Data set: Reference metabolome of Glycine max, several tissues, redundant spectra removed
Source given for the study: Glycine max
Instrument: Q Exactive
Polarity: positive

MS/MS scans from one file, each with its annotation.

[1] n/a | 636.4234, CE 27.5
(57.070,51)(C4H9+)  (67.054,54)(C5H7+)  (69.070,33)(C5H9+)  (71.085,28)(C5H11+)  (79.054,31)(C6H7+)  (81.070,93)(C6H9+)  (95.085,58)(C7H11+)  (477.393,87)(C30H53O4+)  (495.403,100)(C30H55O5+)  (636.416,35)(precursor)
Call: Ion formula C32H63NO9P+; adduct and structure open.

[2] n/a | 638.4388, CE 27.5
(60.081,9)(C3H10N+)  (71.073,5)  (86.096,47)(C5H12N+)  (98.984,5)(H4O4P+)  (104.107,3)  (125.000,33)(C2H6O4P+)  (184.073,100)(C5H15NO4P+)  (638.438,9)(precursor)
Call: Ion formula C32H65NO9P+; adduct and structure open. Likely class: Glycerophospholipids.

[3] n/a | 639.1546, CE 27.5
(65.039,8)(C5H5+)  (91.054,70)(C7H7+)  (119.049,85)(C8H7O+)  (147.044,69)(C9H7O2+)  (149.023,5)(C8H5O3+)  (157.040,7)  (175.039,94)(C10H7O3+)  (179.070,8)(C10H11O3+)  (181.049,24)(C9H9O4+)  (207.065,100)(C11H11O4+)
Call: Ion formula C28H31O17+; adduct and structure open.

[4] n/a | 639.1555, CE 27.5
(65.039,6)(C5H5+)  (91.054,67)(C7H7+)  (119.049,77)(C8H7O+)  (132.021,5)  (147.044,65)(C9H7O2+)  (157.040,7)  (175.039,89)(C10H7O3+)  (179.070,7)(C10H11O3+)  (181.049,17)(C9H9O4+)  (207.065,100)(C11H11O4+)
Call: Ion formula C28H31O17+; adduct and structure open. Likely class: Organooxygen compounds.

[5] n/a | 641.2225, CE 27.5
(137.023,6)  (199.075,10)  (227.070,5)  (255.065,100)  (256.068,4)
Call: No confident match or formula.

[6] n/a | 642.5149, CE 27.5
(57.070,60)(C4H9+)  (71.085,39)(C5H11+)  (83.085,9)(C6H11+)  (85.101,24)(C6H13+)  (87.044,9)(C4H7O2+)  (89.060,100)(C4H9O2+)  (133.086,32)(C6H13O3+)  (177.112,16)(C8H17O4+)  (299.293,9)(C19H39O2+)  (625.484,16)
Call: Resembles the [M+NH4]+ spectrum of Polidocanol (CCCCCCCCCCCCOCCOCCOCCOCCOCCOCCOCCOCCOCCO, m/z 600.4681); the precursor differs by +C3H6. That gives C33H68O10 ([M+NH4]+). Most simply C3H6 more (longer chain), position undetermined. Treat the relationship as a lead only.

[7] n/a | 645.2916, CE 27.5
(136.076,39)(C8H10NO+)  (166.086,55)(C9H12NO2+)  (267.112,41)(C16H15N2O2+)  (279.111,42)  (285.123,61)(C16H17N2O3+)  (297.123,93)(C17H17N2O3+)  (309.123,51)(C18H17N2O3+)  (337.118,58)(C19H17N2O4+)  (490.194,70)  (613.265,100)(C34H37N4O7+ loss of CH4O)
Call: Ion C35H41N4O8+, likely [M+H]+ of C35H40N4O8; structure open.
Possible structures for C35H40N4O8 [M+H]+ (probability): 0.30 C=CC1=C(C)C(Cc2[nH]c(C3c4[nH]c(Cc5[nH]c(C=O)c(C)c5CCO)c(C)c4C(=O)C3C(=O)OC)c(CCC(=O)O)c2C)NC1=O; 0.70 something else

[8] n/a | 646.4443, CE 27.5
(60.081,10)(C3H10N+)  (71.073,4)  (86.096,49)(C5H12N+)  (98.984,5)(H4O4P+)  (104.107,3)  (125.000,36)(C2H6O4P+)  (184.073,100)(C5H15NO4P+)  (646.444,4)(precursor)
Call: [M+H]+ of PC 26:2, C34H64NO8P (rule-based lipid annotation).

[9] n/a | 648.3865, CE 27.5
(55.055,36)(C4H7+)  (67.054,41)(C5H7+)  (79.054,19)(C6H7+)  (81.070,41)(C6H9+)  (83.085,25)(C6H11+)  (95.085,23)(C7H11+)  (97.101,39)(C7H13+)  (107.085,14)(C8H11+)  (125.096,29)(C8H13O+)  (507.367,100)(C30H51O6+)
Call: Ion formula C32H59NO10P+; adduct and structure open.

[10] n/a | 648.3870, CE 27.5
(55.055,34)(C4H7+)  (67.054,38)(C5H7+)  (79.054,15)(C6H7+)  (81.070,36)(C6H9+)  (83.085,20)(C6H11+)  (95.085,23)(C7H11+)  (97.101,38)(C7H13+)  (107.085,15)(C8H11+)  (125.096,29)(C8H13O+)  (507.367,100)(C30H51O6+)
Call: Ion formula C32H59NO10P+; adduct and structure open.

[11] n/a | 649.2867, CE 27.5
(124.076,76)(C7H10NO+)  (172.039,29)(C10H6NO2+)  (204.065,38)(C11H10NO3+)  (243.112,25)(C14H15N2O2+)  (297.123,24)(C17H17N2O3+)  (303.133,51)(C16H19N2O4+)  (415.152,24)  (416.159,28)(C24H22N3O4+)  (474.166,25)(C26H24N3O6+)  (599.249,100)(C33H35N4O7+ loss of CH6O2)
Call: Ion C34H41N4O9+, likely [M+H]+ of C34H40N4O9; structure open. Likely class: Tetrapyrroles and derivatives.

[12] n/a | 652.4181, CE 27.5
(60.081,9)(C3H10N+)  (71.073,4)  (86.096,47)(C5H12N+)  (98.984,4)(H4O4P+)  (104.107,4)  (125.000,33)(C2H6O4P+)  (184.073,100)(C5H15NO4P+)  (652.417,10)(precursor)
Call: Ion formula C32H63NO10P+; adduct and structure open.

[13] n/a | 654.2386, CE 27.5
(81.033,25)(C5H5O+)  (85.028,47)(C4H5O2+)  (137.060,67)(C8H9O2+)  (145.065,24)(C10H9O+)  (167.070,56)(C9H11O3+)  (173.059,32)(C11H9O2+)  (175.075,100)(C11H11O2+)  (187.075,35)(C12H11O2+)  (205.086,44)(C12H13O3+)  (217.086,32)(C13H13O3+)
Call: Ion C30H40NO15+, likely [M+NH4]+ of C30H36O15; structure open.

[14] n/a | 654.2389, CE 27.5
(70.065,9)  (85.028,13)(C4H5O2+)  (107.049,8)(C7H7O+)  (161.059,9)(C10H9O2+)  (167.070,100)(C9H11O3+)  (175.075,17)(C11H11O2+)  (187.075,14)(C12H11O2+)  (281.116,9)(C18H17O3+)  (341.138,28)(C20H21O5+)  (353.138,11)(C21H21O5+)
Call: Ion C30H40NO15+, likely [M+NH4]+ of C30H36O15; structure open. Likely class: 2-arylbenzofuran flavonoids.

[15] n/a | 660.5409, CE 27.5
(57.070,74)(C4H9+)  (67.054,89)(C5H7+)  (71.085,53)(C5H11+)  (81.070,64)(C6H9+)  (93.070,55)(C7H9+)  (95.085,64)(C7H11+)  (109.101,70)(C8H13+)  (313.273,100)(C19H37O3+)  (467.371,52)  (507.403,91)
Call: Ion formula C37H74NO8+; adduct and structure open.

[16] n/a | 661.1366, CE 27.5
(91.054,58)(C7H7+)  (119.049,74)(C8H7O+)  (147.044,58)(C9H7O2+)  (175.039,68)(C10H7O3+)  (181.049,57)(C9H9O4+)  (203.031,45)(C9H8NaO4+)  (207.065,47)(C11H11O4+)  (229.047,54)(C11H10NaO4+)  (455.079,100)(C17H20NaO13+)  (661.136,30)(precursor)
Call: Ion C28H30NaO17+, likely [M+Na]+ of C28H30O17; structure open.

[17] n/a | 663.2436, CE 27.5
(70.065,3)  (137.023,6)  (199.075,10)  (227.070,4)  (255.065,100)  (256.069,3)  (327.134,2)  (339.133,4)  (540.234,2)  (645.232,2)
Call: Not annotated.

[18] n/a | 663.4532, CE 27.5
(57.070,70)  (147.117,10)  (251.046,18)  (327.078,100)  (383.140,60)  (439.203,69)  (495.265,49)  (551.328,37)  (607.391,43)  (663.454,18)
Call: Unassigned.

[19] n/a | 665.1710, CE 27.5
(69.034,4)(C4H5O+)  (81.033,3)  (85.028,6)(C4H5O2+)  (127.039,4)  (137.023,4)  (199.075,6)(C13H11O2+)  (227.070,3)  (255.065,100)(C15H11O4+)  (256.068,4)  (503.118,11)(C24H23O12+)
Call: Ion C30H33O17+, likely [M+H]+ of C30H32O17; structure open.
Possible structures for C30H32O17 [M+H]+ (probability): 0.08 O=C(O)CC(=O)OCC1OC(Oc2ccc(-c3coc4cc(OC5OC(CO)C(O)C(O)C5O)ccc4c3=O)cc2)C(O)C(O)C1O (in silico); 0.06 O=C(O)CC(=O)OCC1OC(Oc2ccc3c(=O)c(-c4ccc(OC5OC(CO)C(O)C(O)C5O)cc4)coc3c2)C(O)C(O)C1O (in silico); 0.86 something else

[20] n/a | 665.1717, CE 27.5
(69.033,5)(C4H5O+)  (81.033,4)  (85.028,6)(C4H5O2+)  (127.039,3)  (137.023,4)(C7H5O3+)  (199.075,6)(C13H11O2+)  (227.070,4)  (255.065,100)(C15H11O4+)  (256.068,3)  (503.118,12)(C24H23O12+)
Call: Ion C30H33O17+, likely [M+H]+ of C30H32O17; structure open. Likely class: Isoflavonoids.
Possible structures for C30H32O17 [M+H]+ (probability): 0.08 O=C(O)CC(=O)OCC1OC(Oc2ccc(-c3coc4cc(OC5OC(CO)C(O)C(O)C5O)ccc4c3=O)cc2)C(O)C(O)C1O (in silico); 0.06 O=C(O)CC(=O)OCC1OC(Oc2ccc3c(=O)c(-c4ccc(OC5OC(CO)C(O)C(O)C5O)cc4)coc3c2)C(O)C(O)C1O (in silico); 0.86 something else

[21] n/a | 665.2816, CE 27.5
(122.060,38)(C7H8NO+)  (140.070,47)(C7H10NO2+)  (172.039,34)(C10H6NO2+)  (174.055,24)(C10H8NO2+)  (204.065,51)(C11H10NO3+)  (303.133,36)(C16H19N2O4+)  (313.117,30)(C17H17N2O4+)  (416.159,33)(C24H22N3O4+)  (474.165,25)(C26H24N3O6+)  (615.243,100)(C33H35N4O8+ loss of CH6O2)
Call: Ion C34H41N4O10+, likely [M+H]+ of C34H40N4O10; structure open. Likely class: Tetrapyrroles and derivatives.

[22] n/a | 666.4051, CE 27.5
(67.054,40)(C5H7+)  (69.070,45)(C5H9+)  (81.070,84)(C6H9+)  (85.028,54)(C4H5O2+)  (95.085,93)(C7H11+)  (99.044,35)(C5H7O2+)  (103.039,53)(C4H7O3+)  (109.101,100)(C8H13+)  (127.039,64)(C6H7O3+)  (307.262,44)(C20H35O2+)
Call: Ion C32H60NO13+, likely [M+NH4]+ of C32H56O13; structure open.

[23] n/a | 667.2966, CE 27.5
(69.070,56)(C5H9+)  (140.070,81)(C7H10NO2+)  (152.070,65)(C8H10NO2+)  (166.086,66)(C9H12NO2+)  (297.123,94)(C17H17N2O3+)  (432.191,100)(C25H26N3O4+)  (434.206,62)(C25H28N3O4+)  (452.217,65)(C25H30N3O5+)  (617.260,71)(C33H37N4O8+ loss of CH6O2)  (635.271,61)(C33H39N4O9+ loss of CH4O)
Call: Ion C34H43N4O10+, likely [M+H]+ of C34H42N4O10; structure open.
Possible structures for C34H42N4O10 [M+H]+ (probability): 0.28 COC(=O)C1C(=O)C2=C(C)C(CC3NC(=O)C(C)=C3CCO)=NC2C1c1[nH]c(CC2NC(=O)C(C(O)CO)=C2C)c(C)c1CCC(=O)O; 0.72 something else

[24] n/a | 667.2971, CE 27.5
(263.117,33)(C17H15N2O+)  (265.133,50)(C17H17N2O+)  (279.112,58)(C17H15N2O2+)  (309.123,81)(C18H17N2O3+)  (310.130,30)(C18H18N2O3+•)  (311.138,27)(C18H19N2O3+)  (337.117,100)(C19H17N2O4+)  (338.125,34)(C19H18N2O4+•)  (478.196,35)(C26H28N3O6+)  (510.222,52)(C27H32N3O7+)
Call: Ion C34H43N4O10+, likely [M+H]+ of C34H42N4O10; structure open.
Possible structures for C34H42N4O10 [M+H]+ (probability): 0.15 COC(=O)C1C(=O)C2=C(C)C(CC3NC(=O)C(C)=C3CCO)=NC2C1c1[nH]c(CC2NC(=O)C(C(O)CO)=C2C)c(C)c1CCC(=O)O; 0.85 something else

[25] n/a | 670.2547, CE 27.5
(105.070,23)(C8H9+)  (107.049,19)(C7H7O+)  (119.085,30)(C9H11+)  (133.101,35)(C10H13+)  (147.080,31)(C10H11O+)  (161.096,100)(C11H13O+)  (189.091,16)(C12H13O2+)  (207.101,25)(C12H15O3+)  (329.122,69)(C15H21O8+)  (473.164,16)(C21H29O12+)
Call: Tentative composition C27H44NO18+.

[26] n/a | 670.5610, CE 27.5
(57.070,8)(C4H9+)  (70.065,11)(C4H8N+)  (71.085,4)(C5H11+)  (88.076,16)(C4H10NO+)  (102.091,3)  (106.086,7)(C4H12NO2+)  (284.294,5)(C18H38NO+)  (302.305,100)(C18H40NO2+)  (303.309,5)  (318.299,2)
Call: Tentative composition C39H76NO7+.

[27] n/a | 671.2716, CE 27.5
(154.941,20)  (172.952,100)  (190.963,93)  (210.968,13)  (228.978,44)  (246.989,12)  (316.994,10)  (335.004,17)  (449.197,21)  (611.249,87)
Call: No confident match or formula.

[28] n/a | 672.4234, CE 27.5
(60.081,10)(C3H10N+)  (71.073,5)  (83.049,3)  (86.096,54)(C5H12N+)  (98.984,5)(H4O4P+)  (104.107,3)  (125.000,38)(C2H6O4P+)  (184.073,100)(C5H15NO4P+)  (672.422,10)(precursor)
Call: Ion formula C35H63NO9P+; adduct and structure open.

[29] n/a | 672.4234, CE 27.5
(60.081,8)(C3H10N+)  (83.049,13)(C5H7O+)  (86.096,49)(C5H12N+)  (125.000,32)(C2H6O4P+)  (181.026,9)(C5H10O5P+)  (184.073,100)(C5H15NO4P+)  (313.119,7)(C15H22O5P+)  (599.253,7)  (655.314,10)  (672.422,8)(precursor)
Call: Ion formula C35H63NO9P+; adduct and structure open. Likely class: Glycerophospholipids.

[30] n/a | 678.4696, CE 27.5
(60.081,9)(C3H10N+)  (71.073,5)  (86.096,45)(C5H12N+)  (98.984,4)  (104.107,3)  (125.000,33)(C2H6O4P+)  (184.073,100)(C5H15NO4P+)  (185.077,3)  (678.469,9)(precursor)
Call: Ion formula C35H69NO9P+; adduct and structure open.
